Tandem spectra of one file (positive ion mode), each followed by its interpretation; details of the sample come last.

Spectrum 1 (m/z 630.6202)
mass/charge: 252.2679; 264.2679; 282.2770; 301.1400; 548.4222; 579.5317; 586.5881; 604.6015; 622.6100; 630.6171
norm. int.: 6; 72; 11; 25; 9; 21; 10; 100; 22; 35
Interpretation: Ion formula C42H80NO2+; adduct and structure open. Likely class: Sphingolipids. Confidence 0.97. Observed at 507 s.
Assigned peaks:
- m/z 630.6171 C42H80NO2+ (precursor)
- m/z 604.6015 C40H78NO2+ (C2H2 lost)
- m/z 586.5881 C40H76NO+ (C2H4O lost)
- m/z 264.2679 C18H34N+
- m/z 252.2679 C17H34N+

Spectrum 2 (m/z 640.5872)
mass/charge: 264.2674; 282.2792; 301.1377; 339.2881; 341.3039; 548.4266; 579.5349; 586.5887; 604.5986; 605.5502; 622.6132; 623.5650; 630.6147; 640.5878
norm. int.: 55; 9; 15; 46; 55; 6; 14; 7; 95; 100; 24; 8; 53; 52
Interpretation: Ion formula C39H78NO5+; adduct and structure open. Likely class: Glycerolipids. Another ion of the same compound would help confirm this. Confidence 0.96. Observed at 507 s.
Assigned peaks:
- m/z 640.5878 C39H78NO5+ (precursor)
- m/z 605.5502 C39H73O4+ (H2O + NH3 lost)
- m/z 579.5349 C37H71O4+ (C2H7NO lost)
- m/z 341.3039 C21H41O3+
- m/z 339.2881 C21H39O3+
- m/z 282.2792 C18H36NO+
- m/z 264.2674 C18H34N+

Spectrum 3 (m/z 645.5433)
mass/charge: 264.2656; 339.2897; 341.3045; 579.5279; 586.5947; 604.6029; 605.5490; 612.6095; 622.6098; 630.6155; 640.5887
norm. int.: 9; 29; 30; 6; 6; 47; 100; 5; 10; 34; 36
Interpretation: C39H74NaO5+; most likely C39H74O5 as [M+Na]+. No structure assigned. Confidence 0.97. Observed at 507 s.
Assigned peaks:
- m/z 341.3045 C21H41O3+
- m/z 339.2897 C21H39O3+

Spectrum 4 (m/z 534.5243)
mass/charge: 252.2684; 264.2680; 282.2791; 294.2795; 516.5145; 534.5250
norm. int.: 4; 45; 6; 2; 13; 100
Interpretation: Level 3: Cer 18:1;O2/17:0 | C35H69NO3 | [M+H-H2O]+. Double-bond positions are not determined. Observed at 511 s.
Assigned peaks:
- m/z 534.5250 C35H68NO2+ (precursor)
- m/z 516.5145 C35H66NO+ (H2O lost)
- m/z 294.2795 C19H36NO+
- m/z 282.2791 C18H36NO+
- m/z 264.2680 C18H34N+
- m/z 252.2684 C17H34N+

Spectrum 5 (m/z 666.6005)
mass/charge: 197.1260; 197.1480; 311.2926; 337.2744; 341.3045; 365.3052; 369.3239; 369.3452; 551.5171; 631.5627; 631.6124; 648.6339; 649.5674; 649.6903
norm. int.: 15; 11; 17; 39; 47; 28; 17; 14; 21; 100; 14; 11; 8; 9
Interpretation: DG 38:2, C41H76O5, [M+NH4]+; diacylglycerol by its class-specific fragments. Observed at 512 s.
Assigned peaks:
- m/z 631.5627 C41H75O4+ (H2O + NH3 lost)
- m/z 551.5171 C39H67O+
- m/z 365.3052 C23H41O3+
- m/z 341.3045 C21H41O3+
- m/z 337.2744 C21H37O3+
- m/z 311.2926 C20H39O2+

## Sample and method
Run type: pooled QC
Title: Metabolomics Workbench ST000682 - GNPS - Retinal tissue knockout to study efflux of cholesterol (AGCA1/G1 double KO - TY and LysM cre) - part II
